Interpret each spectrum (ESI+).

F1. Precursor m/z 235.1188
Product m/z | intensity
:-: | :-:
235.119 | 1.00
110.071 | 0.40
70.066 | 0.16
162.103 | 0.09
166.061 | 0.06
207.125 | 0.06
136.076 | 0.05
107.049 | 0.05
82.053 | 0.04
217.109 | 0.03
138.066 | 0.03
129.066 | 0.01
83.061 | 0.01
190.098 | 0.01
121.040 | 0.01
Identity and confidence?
Putatively Cyclo(his-pro) (C11H14N4O2, [M+H]+): O=C1NC(Cc2cnc[nH]2)C(=O)N2CCCC12. Belongs to Organic acids and derivatives > Carboxylic acids and derivatives. tR 0.3 min.
Annotated peaks: 70.066 C4H8N+ | 110.071 C5H8N3+ | 138.066 C6H8N3O+ (C5H7NO lost) | 162.103 C9H12N3+ (C2H3NO2 lost) | 166.061 C7H8N3O2+ (C4H7N lost) | 190.098 C10H12N3O+ (CH3NO lost) | 207.125 C10H15N4O+ (CO lost) | 217.109 C11H13N4O+ (H2O lost) | 235.119 C11H15N4O2+ precursor

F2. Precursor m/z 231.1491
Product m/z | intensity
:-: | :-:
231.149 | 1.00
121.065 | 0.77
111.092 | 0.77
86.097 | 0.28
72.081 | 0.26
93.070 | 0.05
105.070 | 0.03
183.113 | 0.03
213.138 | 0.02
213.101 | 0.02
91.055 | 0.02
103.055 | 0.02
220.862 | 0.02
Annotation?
Composition C14H19N2O+; not identified further. tR 0.3 min.
Annotated peaks: 72.081 C4H10N+ | 86.097 C5H12N+ | 93.070 C7H9+ | 111.092 C6H11N2+ | 121.065 C8H9O+ | 231.149 C14H19N2O+ precursor

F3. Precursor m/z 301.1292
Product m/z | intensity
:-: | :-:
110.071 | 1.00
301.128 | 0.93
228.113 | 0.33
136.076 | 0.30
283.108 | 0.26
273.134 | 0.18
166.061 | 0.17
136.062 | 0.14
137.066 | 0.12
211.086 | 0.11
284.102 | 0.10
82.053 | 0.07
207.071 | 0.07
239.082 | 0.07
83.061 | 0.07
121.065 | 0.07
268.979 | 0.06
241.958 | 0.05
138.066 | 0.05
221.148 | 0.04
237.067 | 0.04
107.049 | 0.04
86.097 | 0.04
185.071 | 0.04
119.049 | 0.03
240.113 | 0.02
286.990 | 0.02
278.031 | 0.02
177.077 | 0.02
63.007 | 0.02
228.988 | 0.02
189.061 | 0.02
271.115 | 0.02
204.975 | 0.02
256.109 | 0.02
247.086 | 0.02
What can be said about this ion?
Ion C15H17N4O3+, likely [M+H]+ of C15H16N4O3; structure open. Class: Carboxylic acids and derivatives. tR 0.3 min.
Annotated peaks: 83.061 C4H7N2+ | 110.071 C5H8N3+ | 121.065 C8H9O+ | 136.076 C8H10NO+ | 138.066 C6H8N3O+ | 166.061 C7H8N3O2+ | 211.086 C13H11N2O+ (C2H6N2O2 lost) | 228.113 C13H14N3O+ (C2H3NO2 lost) | 239.082 C14H11N2O2+ (CH6N2O lost) | 273.134 C14H17N4O2+ (CO lost) | 301.128 C15H17N4O3+ precursor
Possible structures (probability): YH dipeptide, NC(Cc1ccc(O)cc1)C(=O)NC(Cc1cnc[nH]1)C(=O)O as [M+H-H2O]+: 0.14 | O=C1NC(Cc2cnc[nH]2)C(=O)NC1Cc1ccc(O)cc1 as [M+H]+ (in silico): 0.11 | not listed: 0.75

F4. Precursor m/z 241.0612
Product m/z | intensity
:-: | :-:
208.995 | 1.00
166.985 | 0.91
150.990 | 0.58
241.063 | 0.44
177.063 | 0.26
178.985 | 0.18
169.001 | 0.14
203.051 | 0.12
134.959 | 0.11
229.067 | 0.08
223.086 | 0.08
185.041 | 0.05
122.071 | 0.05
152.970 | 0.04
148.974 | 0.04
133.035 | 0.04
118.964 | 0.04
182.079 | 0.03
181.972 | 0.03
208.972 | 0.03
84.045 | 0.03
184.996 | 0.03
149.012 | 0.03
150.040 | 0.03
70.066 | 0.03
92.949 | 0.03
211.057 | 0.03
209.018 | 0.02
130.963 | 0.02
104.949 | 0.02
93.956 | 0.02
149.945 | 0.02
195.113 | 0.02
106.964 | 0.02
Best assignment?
Not annotated. tR 0.3 min.

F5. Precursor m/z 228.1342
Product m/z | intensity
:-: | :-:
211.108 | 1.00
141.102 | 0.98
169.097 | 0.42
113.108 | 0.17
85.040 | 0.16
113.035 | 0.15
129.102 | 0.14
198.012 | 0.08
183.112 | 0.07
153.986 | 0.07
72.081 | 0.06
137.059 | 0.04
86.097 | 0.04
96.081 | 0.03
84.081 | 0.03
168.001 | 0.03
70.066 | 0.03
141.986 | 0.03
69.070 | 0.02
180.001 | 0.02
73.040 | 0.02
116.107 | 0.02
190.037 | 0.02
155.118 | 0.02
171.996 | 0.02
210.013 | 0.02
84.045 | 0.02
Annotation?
Ion C10H18N3O3+, likely [M+H]+ of C10H17N3O3; structure open. tR 0.3 min.
Annotated peaks: 72.081 C4H10N+ | 85.040 C3H5N2O+ | 86.097 C5H12N+ | 113.035 C4H5N2O2+ | 113.108 C6H13N2+ | 129.102 C6H13N2O+ (C4H5NO2 lost) | 141.102 C7H13N2O+ (C3H5NO2 lost) | 169.097 C8H13N2O2+ (C2H5NO lost) | 183.112 C9H15N2O2+ (CH3NO lost) | 211.108 C10H15N2O3+ (NH3 lost)
Possible structures for C10H17N3O3 [M+H]+ (probability): Cordycedipeptide A, CCC(C)C1NC(=O)C(CC(N)=O)NC1=O: 0.39 | CC(C)CC1NC(=O)C(CC(N)=O)NC1=O: 0.20 | not listed: 0.41

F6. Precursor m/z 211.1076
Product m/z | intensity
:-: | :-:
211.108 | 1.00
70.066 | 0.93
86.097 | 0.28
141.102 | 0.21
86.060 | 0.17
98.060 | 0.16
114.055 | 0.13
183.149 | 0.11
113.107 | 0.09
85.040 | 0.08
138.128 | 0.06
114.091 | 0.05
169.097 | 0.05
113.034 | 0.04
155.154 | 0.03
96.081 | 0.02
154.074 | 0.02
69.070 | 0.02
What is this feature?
Ion C10H15N2O3+, likely [M+H]+ of C10H14N2O3; structure open. Class: Carboxylic acids and derivatives. tR 0.4 min.
Annotated peaks: 70.066 C4H8N+ | 85.040 C3H5N2O+ | 86.060 C4H8NO+ | 86.097 C5H12N+ | 98.060 C5H8NO+ | 113.034 C4H5N2O2+ (C6H10O lost) | 113.107 C6H13N2+ (C4H2O3 lost) | 114.055 C5H8NO2+ (C5H7NO lost) | 114.091 C6H12NO+ (C4H3NO2 lost) | 141.102 C7H13N2O+ (C3H2O2 lost) | 169.097 C8H13N2O2+ (C2H2O lost) | 211.108 C10H15N2O3+ precursor
Possible structures for C10H14N2O3 [M+H]+ (probability): Cyclic-Pro-hyp, O=C1C2CC(O)CN2C(=O)C2CCCN12: 0.35 | not listed: 0.65

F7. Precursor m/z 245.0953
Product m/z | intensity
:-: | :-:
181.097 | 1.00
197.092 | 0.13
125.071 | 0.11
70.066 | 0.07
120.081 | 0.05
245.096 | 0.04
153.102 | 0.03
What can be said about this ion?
Ion C10H17N2O3S+, likely [M+H]+ of C10H16N2O3S; structure open. tR 0.4 min.
Annotated peaks: 70.066 C4H8N+ | 120.081 C8H10N+ | 125.071 C6H9N2O+ | 181.097 C9H13N2O2+ (CH4OS lost) | 197.092 C9H13N2O3+ (CH4S lost) | 245.096 C10H17N2O3S+ precursor
Possible structures for C10H16N2O3S [M+H]+ (probability): Cyclo(L-Pro-OMet), C[S+]([O-])CCC1NC(=O)C2CCCN2C1=O: 0.34 | not listed: 0.66

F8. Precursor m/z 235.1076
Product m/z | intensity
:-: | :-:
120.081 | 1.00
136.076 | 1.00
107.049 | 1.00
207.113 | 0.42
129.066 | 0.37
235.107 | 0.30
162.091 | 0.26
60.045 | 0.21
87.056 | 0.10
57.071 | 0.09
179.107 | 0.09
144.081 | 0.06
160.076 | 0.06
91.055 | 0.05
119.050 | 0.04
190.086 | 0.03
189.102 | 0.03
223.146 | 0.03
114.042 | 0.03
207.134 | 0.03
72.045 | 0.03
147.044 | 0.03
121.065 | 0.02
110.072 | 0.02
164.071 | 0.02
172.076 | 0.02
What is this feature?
Composition C12H15N2O3+; not identified further. Class: Carboxylic acids and derivatives. tR 0.5 min.
Annotated peaks: 57.071 C4H9+ | 60.045 C2H6NO+ | 87.056 C3H7N2O+ | 91.055 C7H7+ | 107.049 C7H7O+ | 119.050 C8H7O+ | 120.081 C8H10N+ | 129.066 C5H9N2O2+ | 136.076 C8H10NO+ (C4H5NO2 lost) | 144.081 C10H10N+ (C2H5NO3 lost) | 160.076 C10H10NO+ (C2H5NO2 lost) | 162.091 C10H12NO+ (C2H3NO2 lost) | 179.107 C11H15O2+ (CN2O lost) | 207.113 C11H15N2O2+ (CO lost) | 235.107 C12H15N2O3+ precursor

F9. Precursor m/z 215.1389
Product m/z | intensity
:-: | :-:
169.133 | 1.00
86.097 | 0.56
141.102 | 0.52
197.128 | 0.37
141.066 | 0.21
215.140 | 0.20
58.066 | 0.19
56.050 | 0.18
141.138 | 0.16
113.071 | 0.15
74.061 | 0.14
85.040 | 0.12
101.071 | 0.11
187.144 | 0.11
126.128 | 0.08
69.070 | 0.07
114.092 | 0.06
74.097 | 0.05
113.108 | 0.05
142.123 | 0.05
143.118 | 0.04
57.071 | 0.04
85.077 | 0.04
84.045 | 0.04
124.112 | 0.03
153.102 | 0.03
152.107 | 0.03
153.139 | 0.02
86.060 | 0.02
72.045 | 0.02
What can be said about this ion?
Ion C10H19N2O3+, likely [M+H]+ of C10H18N2O3; structure open. tR 0.5 min.
Annotated peaks: 56.050 C3H6N+ | 57.071 C4H9+ | 58.066 C3H8N+ | 69.070 C5H9+ | 74.061 C3H8NO+ | 74.097 C4H12N+ | 85.040 C3H5N2O+ | 85.077 C4H9N2+ | 86.097 C5H12N+ | 101.071 C4H9N2O+ | 113.071 C5H9N2O+ | 113.108 C6H13N2+ | 114.092 C6H12NO+ | 126.128 C8H16N+ (C2H3NO3 lost) | 141.066 C6H9N2O2+ (C4H10O lost) | 141.102 C7H13N2O+ (C3H6O2 lost) | 141.138 C8H17N2+ (C2H2O3 lost) | 142.123 C8H16NO+ (C2H3NO2 lost) | 143.118 C7H15N2O+ (C3H4O2 lost) | 169.133 C9H17N2O+ (CH2O2 lost) | 187.144 C9H19N2O2+ (CO lost) | 197.128 C10H17N2O2+ (H2O lost) | 215.140 C10H19N2O3+ precursor
Possible structures for C10H18N2O3 [M+H]+ (probability): CC(C)CC1NC(=O)C(C(C)O)NC1=O: 0.20 | 3-butan-2-yl-6-(1-hydroxyethyl)piperazine-2,5-dione, CCC(C)C1NC(=O)C(C(C)O)NC1=O (in silico): 0.08 | not listed: 0.72

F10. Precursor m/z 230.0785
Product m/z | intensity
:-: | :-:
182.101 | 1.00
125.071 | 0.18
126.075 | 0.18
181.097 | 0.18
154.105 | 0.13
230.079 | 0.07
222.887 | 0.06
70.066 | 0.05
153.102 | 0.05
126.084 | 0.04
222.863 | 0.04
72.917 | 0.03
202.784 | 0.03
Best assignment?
No annotation. tR 0.7 min.

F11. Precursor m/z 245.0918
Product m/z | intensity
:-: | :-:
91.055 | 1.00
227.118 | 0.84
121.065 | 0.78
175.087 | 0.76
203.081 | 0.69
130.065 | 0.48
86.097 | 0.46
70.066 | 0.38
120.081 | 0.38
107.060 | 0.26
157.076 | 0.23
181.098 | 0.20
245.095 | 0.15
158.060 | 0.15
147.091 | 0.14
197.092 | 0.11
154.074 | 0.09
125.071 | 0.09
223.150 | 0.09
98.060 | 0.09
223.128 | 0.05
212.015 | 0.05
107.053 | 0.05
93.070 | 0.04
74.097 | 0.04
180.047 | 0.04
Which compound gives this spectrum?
Composition C13H13N2O3+; not identified further. May be an in-source fragment. tR 0.8 min.
Annotated peaks: 70.066 C4H8N+ | 91.055 C7H7+ | 93.070 C7H9+ | 98.060 C5H8NO+ | 107.060 C6H7N2+ | 120.081 C8H10N+ | 121.065 C8H9O+ | 125.071 C6H9N2O+ | 130.065 C9H8N+ | 147.091 C9H11N2+ (C4H2O3 lost) | 157.076 C10H9N2+ (C3H4O3 lost) | 158.060 C10H8NO+ (C3H5NO2 lost) | 175.087 C10H11N2O+ (C3H2O2 lost) | 203.081 C11H11N2O2+ (C2H2O lost) | 245.095 C13H13N2O3+ precursor

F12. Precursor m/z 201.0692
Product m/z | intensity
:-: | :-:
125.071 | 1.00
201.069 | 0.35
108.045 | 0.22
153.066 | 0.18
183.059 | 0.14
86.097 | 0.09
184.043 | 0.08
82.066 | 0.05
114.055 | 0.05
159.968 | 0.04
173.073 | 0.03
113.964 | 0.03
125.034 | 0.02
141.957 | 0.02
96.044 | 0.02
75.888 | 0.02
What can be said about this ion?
Composition C8H13N2O2S+; not identified further. tR 0.8 min.
Annotated peaks: 82.066 C5H8N+ | 86.097 C5H12N+ | 108.045 C6H6NO+ (C2H7NOS lost) | 114.055 C5H8NO2+ (C3H5NS lost) | 125.071 C6H9N2O+ (C2H4OS lost) | 153.066 C7H9N2O2+ (CH4S lost) | 183.059 C8H11N2OS+ (H2O lost) | 184.043 C8H10NO2S+ (NH3 lost) | 201.069 C8H13N2O2S+ precursor

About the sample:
Acquired on: Q Exactive HF
This injection: run type: medium control
Study: Pseudomonas donghuensis - fungistatic metabolite - Kinetic profile
